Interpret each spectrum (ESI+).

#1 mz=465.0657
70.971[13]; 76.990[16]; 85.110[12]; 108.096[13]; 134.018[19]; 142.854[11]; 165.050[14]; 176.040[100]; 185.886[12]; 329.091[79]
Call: Unknown. It comes off at 9.8 min. CE 35.

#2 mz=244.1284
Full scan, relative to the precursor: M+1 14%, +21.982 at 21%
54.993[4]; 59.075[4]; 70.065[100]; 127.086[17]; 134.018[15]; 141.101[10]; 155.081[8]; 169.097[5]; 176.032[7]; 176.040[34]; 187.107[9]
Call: C10H18N3O4+; most likely C10H17N3O4 as [M+H]+. No structure assigned. It comes off at 9.8 min. CE 35.
Annotated peaks: 70.065 = C4H8N+ loss of C6H10N2O4; 127.086 = C6H11N2O+ loss of C4H7NO3; 141.101 = C7H13N2O+ loss of C3H5NO3; 155.081 = C7H11N2O2+ loss of C3H7NO2; 169.097 = C8H13N2O2+ loss of C2H5NO2; 187.107 = C8H15N2O3+ loss of C2H3NO
Possible structures for C10H17N3O4 [M+H]+ (probability): Gly-Pro-Ala, CC(NC(=O)C1CCCN1C(=O)CN)C(=O)O 21%; Pro-Ala-Gly, CC(NC(=O)C1CCCN1)C(=O)NCC(=O)O 5%; something else 74%

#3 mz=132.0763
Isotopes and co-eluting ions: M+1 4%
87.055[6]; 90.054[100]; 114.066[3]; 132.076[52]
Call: [M+H]+ of Creatine (C4H9N3O2); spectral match. CN(CC(=O)O)C(=N)N. It comes off at 9.8 min. CE 35.
Annotated peaks: 87.055 = C3H7N2O+ loss of CH3NO; 90.054 = C3H8NO2+ loss of CH2N2; 114.066 = C4H8N3O+ loss of H2O; 132.076 = C4H10N3O2+ precursor

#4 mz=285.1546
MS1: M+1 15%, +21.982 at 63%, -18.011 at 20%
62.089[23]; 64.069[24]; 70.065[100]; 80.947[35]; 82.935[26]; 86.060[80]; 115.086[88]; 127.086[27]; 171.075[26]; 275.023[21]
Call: C12H21N4O4+; most likely C12H20N4O4 as [M+H]+. No structure assigned. It comes off at 9.9 min. CE 35.
Annotated peaks: 70.065 = C4H8N+; 86.060 = C4H8NO+ loss of C8H13N3O3; 115.086 = C5H11N2O+ loss of C7H10N2O3; 127.086 = C6H11N2O+ loss of C6H10N2O3; 171.075 = C7H11N2O3+ loss of C5H10N2O
Possible structures for C12H20N4O4 [M+H]+ (probability): NC(=O)C1CCCN1C(=O)CNC(=O)C1CC(O)CN1 (in silico) 21%; something else 79%

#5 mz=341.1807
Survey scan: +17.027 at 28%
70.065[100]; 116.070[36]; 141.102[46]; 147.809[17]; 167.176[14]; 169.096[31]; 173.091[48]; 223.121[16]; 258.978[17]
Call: C15H25N4O5+; most likely C15H24N4O5 as [M+H]+. No structure assigned. It comes off at 9.9 min. CE 35.
Annotated peaks: 70.065 = C4H8N+; 116.070 = C5H10NO2+; 141.102 = C7H13N2O+; 169.096 = C8H13N2O2+ loss of C7H12N2O3; 173.091 = C7H13N2O3+ loss of C8H12N2O2
Possible structures for C15H24N4O5 [M+H]+ (probability): CC(NC(=O)C1CCCN1)C(=O)NCC(=O)N1CCCC1C(=O)O (in silico) 23%; something else 77%

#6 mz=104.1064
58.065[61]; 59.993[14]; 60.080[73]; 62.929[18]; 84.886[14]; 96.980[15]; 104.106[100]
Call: Ion formula C5H14NO+; adduct and structure open. It comes off at 9.9 min. CE 35.
Annotated peaks: 58.065 = C3H8N+ loss of C2H6O; 60.080 = C3H10N+ loss of C2H4O; 104.106 = C5H14NO+ precursor

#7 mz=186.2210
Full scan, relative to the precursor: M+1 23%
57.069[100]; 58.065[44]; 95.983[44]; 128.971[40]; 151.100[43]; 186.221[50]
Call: Ion formula C12H28N+; adduct and structure open. It comes off at 9.9 min. CE 35.
Annotated peaks: 57.069 = C4H9+ loss of C8H19N; 58.065 = C3H8N+ loss of C9H20; 186.221 = C12H28N+ precursor

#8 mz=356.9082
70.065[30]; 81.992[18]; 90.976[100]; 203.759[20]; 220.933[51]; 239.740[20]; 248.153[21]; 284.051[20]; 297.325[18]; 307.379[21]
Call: No annotation. It comes off at 10.0 min. CE 35.

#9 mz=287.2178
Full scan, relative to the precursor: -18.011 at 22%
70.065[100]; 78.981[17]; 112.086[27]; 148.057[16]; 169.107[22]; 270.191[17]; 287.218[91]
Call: C12H27N6O2+; most likely C12H26N6O2 as [M+H]+. No structure assigned. It comes off at 10.0 min. CE 35.
Annotated peaks: 70.065 = C4H8N+; 112.086 = C5H10N3+ loss of C7H17N3O2; 169.107 = C7H13N4O+ loss of C5H14N2O; 270.191 = C12H24N5O2+ loss of NH3; 287.218 = C12H27N6O2+ precursor
Possible structures for C12H26N6O2 [M+H]+ (probability): CC(C)CNC(=O)CNC(=O)C(N)CCCN=C(N)N (in silico) 13%; something else 87%

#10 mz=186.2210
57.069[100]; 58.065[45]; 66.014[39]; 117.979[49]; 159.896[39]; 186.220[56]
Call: Ion formula C12H28N+; adduct and structure open. Likely class: Organonitrogen compounds. It comes off at 10.2 min. CE 35.
Annotated peaks: 57.069 = C4H9+ loss of C8H19N; 58.065 = C3H8N+ loss of C9H20; 186.220 = C12H28N+ precursor

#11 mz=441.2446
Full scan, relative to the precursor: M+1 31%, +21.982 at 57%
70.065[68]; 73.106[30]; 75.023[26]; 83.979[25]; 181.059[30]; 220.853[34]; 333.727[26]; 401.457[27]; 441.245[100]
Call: No annotation. It comes off at 10.3 min. CE 35.

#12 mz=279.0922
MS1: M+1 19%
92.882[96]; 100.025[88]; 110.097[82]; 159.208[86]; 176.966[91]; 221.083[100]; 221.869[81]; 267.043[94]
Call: Not annotated. It comes off at 10.3 min. CE 35.

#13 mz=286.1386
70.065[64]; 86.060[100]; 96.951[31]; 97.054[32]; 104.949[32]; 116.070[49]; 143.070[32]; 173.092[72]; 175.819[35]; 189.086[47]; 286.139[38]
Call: C12H20N3O5+; most likely C12H19N3O5 as [M+H]+. No structure assigned. Likely class: Carboxylic acids and derivatives. It comes off at 10.4 min. CE 35.
Annotated peaks: 70.065 = C4H8N+; 86.060 = C4H8NO+; 116.070 = C5H10NO2+ loss of C7H10N2O3; 143.070 = C7H11O3+ loss of C5H9N3O2; 173.092 = C7H13N2O3+ loss of C5H7NO2; 189.086 = C7H13N2O4+ loss of C5H7NO; 286.139 = C12H20N3O5+ precursor
Possible structures for C12H19N3O5 [M+H]+ (probability): O=C(NCC(=O)N1CCCC1C(=O)O)C1CC(O)CN1 (in silico) 22%; something else 78%

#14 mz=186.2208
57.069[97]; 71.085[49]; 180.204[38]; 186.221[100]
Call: Ion formula C12H28N+; adduct and structure open. It comes off at 10.4 min. CE 35.
Annotated peaks: 57.069 = C4H9+ loss of C8H19N; 71.085 = C5H11+ loss of C7H17N; 186.221 = C12H28N+ precursor

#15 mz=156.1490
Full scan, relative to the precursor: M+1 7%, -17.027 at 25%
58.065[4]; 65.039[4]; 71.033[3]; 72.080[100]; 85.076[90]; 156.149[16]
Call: C8H18N3+; most likely C8H17N3 as [M+H]+. No structure assigned. It comes off at 10.4 min. CE 35.
Annotated peaks: 58.065 = C3H8N+ loss of C5H10N2; 72.080 = C4H10N+ loss of C4H8N2; 85.076 = C4H9N2+ loss of C4H9N; 156.149 = C8H18N3+ precursor

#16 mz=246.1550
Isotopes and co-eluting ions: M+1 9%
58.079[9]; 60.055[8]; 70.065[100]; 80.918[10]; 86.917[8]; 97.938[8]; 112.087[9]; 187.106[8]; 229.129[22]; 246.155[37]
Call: C9H20N5O3+; most likely C9H19N5O3 as [M+H]+. No structure assigned. It comes off at 10.5 min. CE 35.
Annotated peaks: 70.065 = C4H8N+ loss of C5H12N4O3; 112.087 = C5H10N3+ loss of C4H10N2O3; 187.106 = C8H15N2O3+ loss of CH5N3; 229.129 = C9H17N4O3+ loss of NH3; 246.155 = C9H20N5O3+ precursor
Possible structures for C9H19N5O3 [M+H]+ (probability): Arginylalanine, CC(NC(=O)C(N)CCCNC(=N)N)C(=O)O 10%; something else 90%

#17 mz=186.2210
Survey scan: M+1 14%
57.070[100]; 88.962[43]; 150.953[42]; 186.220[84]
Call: Ion formula C12H28N+; adduct and structure open. It comes off at 10.5 min. CE 35.
Annotated peaks: 57.070 = C4H9+ loss of C8H19N; 186.220 = C12H28N+ precursor

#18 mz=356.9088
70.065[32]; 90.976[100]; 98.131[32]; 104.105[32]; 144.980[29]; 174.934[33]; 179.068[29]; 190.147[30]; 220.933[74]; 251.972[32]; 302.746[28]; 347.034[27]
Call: Unknown. It comes off at 10.5 min. CE 35.

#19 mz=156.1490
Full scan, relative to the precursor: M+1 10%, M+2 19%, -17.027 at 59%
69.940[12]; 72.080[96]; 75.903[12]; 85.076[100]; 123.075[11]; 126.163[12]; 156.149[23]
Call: Ion formula C8H18N3+; adduct and structure open. It comes off at 10.5 min. CE 35.
Annotated peaks: 72.080 = C4H10N+ loss of C4H8N2; 85.076 = C4H9N2+ loss of C4H9N; 156.149 = C8H18N3+ precursor
Possible structures for C8H17N3 [M+H]+ (probability): N-(1,4,5,6-tetrahydropyrimidin-2-ylmethyl)propan-2-amine, CC(C)NCC1=NCCCN1 9%; 2-methyl-1,3,4,6,7,8,9,9a-octahydropyrazino[1,2-a]pyrazine, CN1CCN2CCNCC2C1 4%; something else 87%

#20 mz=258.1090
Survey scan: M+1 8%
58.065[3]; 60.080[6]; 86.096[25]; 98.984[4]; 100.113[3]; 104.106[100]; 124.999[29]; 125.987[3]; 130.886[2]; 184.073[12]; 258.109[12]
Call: [M+H]+, C8H20NO6P, C[N+](C)(C)CCOP(=O)([O-])OCC(O)CO, Glycero-3-phosphocholine [level 2]. It comes off at 10.6 min. CE 35.
Annotated peaks: 58.065 = C3H8N+; 60.080 = C3H10N+ loss of C5H11O6P; 86.096 = C5H12N+ loss of C3H9O6P; 98.984 = H4O4P+ loss of C8H17NO2; 104.106 = C5H14NO+ loss of C3H7O5P; 124.999 = C2H6O4P+ loss of C6H15NO2; 184.073 = C5H15NO4P+ loss of C3H6O2; 258.109 = C8H21NO6P+ precursor

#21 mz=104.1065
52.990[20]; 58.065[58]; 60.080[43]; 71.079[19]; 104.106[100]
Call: Ion formula C5H14NO+; adduct and structure open. May be an in-source fragment. It comes off at 10.7 min. CE 35.
Annotated peaks: 58.065 = C3H8N+ loss of C2H6O; 60.080 = C3H10N+ loss of C2H4O; 104.106 = C5H14NO+ precursor

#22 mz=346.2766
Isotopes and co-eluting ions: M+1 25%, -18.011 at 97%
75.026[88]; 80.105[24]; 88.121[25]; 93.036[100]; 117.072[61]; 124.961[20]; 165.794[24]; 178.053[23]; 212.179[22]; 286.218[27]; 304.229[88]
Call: Unassigned. It comes off at 10.7 min. CE 35.

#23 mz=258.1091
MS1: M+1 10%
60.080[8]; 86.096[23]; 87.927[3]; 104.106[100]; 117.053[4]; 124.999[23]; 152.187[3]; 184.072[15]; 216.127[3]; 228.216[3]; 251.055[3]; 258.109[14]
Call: [M]+ of Glycero-3-phosphocholine (C8H21NO6P); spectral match. C[N+](C)(C)CCOP(=O)(O)OCC(O)CO. It comes off at 10.7 min. CE 35.
Annotated peaks: 60.080 = C3H10N+ loss of C5H11O6P; 86.096 = C5H12N+ loss of C3H9O6P; 104.106 = C5H14NO+ loss of C3H7O5P; 124.999 = C2H6O4P+ loss of C6H15NO2; 184.072 = C5H15NO4P+ loss of C3H6O2; 258.109 = C8H21NO6P+ precursor

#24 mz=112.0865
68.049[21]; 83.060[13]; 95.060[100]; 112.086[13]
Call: Neutral formula C5H9N3 ([M+H]+); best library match Histamine, SMILES NCCc1c[nH]cn1. It comes off at 10.7 min. CE 35.
Annotated peaks: 68.049 = C4H6N+ loss of CH4N2; 83.060 = C4H7N2+ loss of CH3N; 95.060 = C5H7N2+ loss of NH3; 112.086 = C5H10N3+ precursor

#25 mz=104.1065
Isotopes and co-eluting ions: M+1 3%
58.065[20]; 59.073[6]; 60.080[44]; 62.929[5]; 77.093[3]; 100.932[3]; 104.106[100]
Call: Ion formula C5H14NO+; adduct and structure open. Likely class: Organonitrogen compounds. May be an in-source fragment. It comes off at 10.8 min. CE 35.
Annotated peaks: 58.065 = C3H8N+ loss of C2H6O; 60.080 = C3H10N+ loss of C2H4O; 104.106 = C5H14NO+ precursor

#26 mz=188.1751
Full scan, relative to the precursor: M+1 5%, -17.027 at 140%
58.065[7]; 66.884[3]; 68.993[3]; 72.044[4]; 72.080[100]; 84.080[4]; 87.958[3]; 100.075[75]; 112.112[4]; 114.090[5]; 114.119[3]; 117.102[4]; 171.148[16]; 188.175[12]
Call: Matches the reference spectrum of N1-Acetylspermidine. Formula C9H21N3O, ion [M+H]+, structure N(CCCNCCCCN)C(C)=O. It comes off at 10.8 min. CE 35.
Annotated peaks: 58.065 = C3H8N+ loss of C6H14N2O; 72.044 = C3H6NO+ loss of C6H16N2; 72.080 = C4H10N+ (piece *CCCCN); 84.080 = C5H10N+ loss of C4H12N2O; 100.075 = C5H10NO+ (piece *CCCNC(C)=O); 112.112 = C7H14N+ loss of C2H8N2O; 114.090 = C6H12NO+ loss of C3H10N2; 117.102 = C5H13N2O+ (piece *NCCCNC(C)=O); 171.148 = C9H19N2O+ loss of NH3; 188.175 = C9H22N3O+ precursor

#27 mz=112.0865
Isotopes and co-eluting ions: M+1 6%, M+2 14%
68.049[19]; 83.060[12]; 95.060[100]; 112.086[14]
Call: Histamine, NCCc1c[nH]cn1; C5H9N3, [M+H]+. No standard was run. It comes off at 10.8 min. CE 35.
Annotated peaks: 68.049 = C4H6N+ loss of CH4N2; 83.060 = C4H7N2+ loss of CH3N; 95.060 = C5H7N2+ loss of NH3; 112.086 = C5H10N3+ precursor
Possible structures for C5H9N3 [M+H]+ (probability): Histamine, NCCc1c[nH]cn1 97%; something else 3%

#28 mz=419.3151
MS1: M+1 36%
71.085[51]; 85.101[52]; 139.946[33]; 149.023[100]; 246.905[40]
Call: Ion formula C26H43O4+; adduct and structure open. It comes off at 10.9 min. CE 35.
Annotated peaks: 71.085 = C5H11+; 85.101 = C6H13+; 149.023 = C8H5O3+
Possible structures for C26H42O4 [M+H]+ (probability): Diisononyl phthalate, CC(C)CCCCCCOC(=O)c1ccccc1C(=O)OCCCCCCC(C)C 36%; Maxacalcitol, C=C1C(=CC=C2CCCC3(C)C2CCC3C(C)OCCC(C)(C)O)CC(O)CC1O 7%; Octyl decyl phthalate, CCCCCCCCCCOC(=O)c1ccccc1C(=O)OCCCCCCCC 4%; something else 53%

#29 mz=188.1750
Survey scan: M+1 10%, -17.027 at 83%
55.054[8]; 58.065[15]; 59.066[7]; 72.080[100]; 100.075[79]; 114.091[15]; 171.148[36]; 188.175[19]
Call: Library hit: N1-Acetylspermidine; C9H21N3O; [M+H]+; CC(=O)NCCCNCCCCN. It comes off at 10.9 min. CE 35.
Annotated peaks: 58.065 = C3H8N+ loss of C6H14N2O; 72.080 = C4H10N+ (piece *CCCCN); 100.075 = C5H10NO+ (piece *CCCNC(C)=O); 114.091 = C6H12NO+ loss of C3H10N2; 171.148 = C9H19N2O+ loss of NH3; 188.175 = C9H22N3O+ precursor

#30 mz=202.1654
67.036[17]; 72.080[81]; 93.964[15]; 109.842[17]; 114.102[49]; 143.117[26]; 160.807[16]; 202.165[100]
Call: C8H20N5O+; most likely C8H19N5O as [M+H]+. No structure assigned. It comes off at 10.9 min. CE 35.
Annotated peaks: 72.080 = C4H10N+ loss of C4H10N4O; 114.102 = C5H12N3+ loss of C3H8N2O; 143.117 = C7H15N2O+ loss of CH5N3; 202.165 = C8H20N5O+ precursor

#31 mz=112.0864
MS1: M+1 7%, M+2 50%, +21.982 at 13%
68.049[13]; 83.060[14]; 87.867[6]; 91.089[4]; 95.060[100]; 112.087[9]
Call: Histamine, NCCc1c[nH]cn1; C5H9N3, [M+H]+. No standard was run. It comes off at 10.9 min. CE 35.
Annotated peaks: 68.049 = C4H6N+ loss of CH4N2; 83.060 = C4H7N2+ loss of CH3N; 95.060 = C5H7N2+ loss of NH3; 112.087 = C5H10N3+ precursor
Possible structures for C5H9N3 [M+H]+ (probability): Histamine, NCCc1c[nH]cn1 97%; something else 3%

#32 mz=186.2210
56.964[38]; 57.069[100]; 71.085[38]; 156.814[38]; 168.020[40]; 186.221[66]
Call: Ion formula C12H28N+; adduct and structure open. Likely class: Organonitrogen compounds. It comes off at 10.9 min. CE 35.
Annotated peaks: 57.069 = C4H9+ loss of C8H19N; 71.085 = C5H11+ loss of C7H17N; 186.221 = C12H28N+ precursor

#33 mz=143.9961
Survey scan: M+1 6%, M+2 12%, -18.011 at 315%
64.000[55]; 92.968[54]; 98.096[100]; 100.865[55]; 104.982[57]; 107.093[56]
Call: Unknown. It comes off at 11.1 min. CE 35.

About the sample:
Species: Homo sapiens
Acquired on: Obitrap ID-X Tribrid
This injection: decomposition stage: Fresh; method: HILIC, positive ESI, metabolomics; time: 2-10 days (fresh, pre-placement); material: tibial bone; clinical group: deceased body donor
Project: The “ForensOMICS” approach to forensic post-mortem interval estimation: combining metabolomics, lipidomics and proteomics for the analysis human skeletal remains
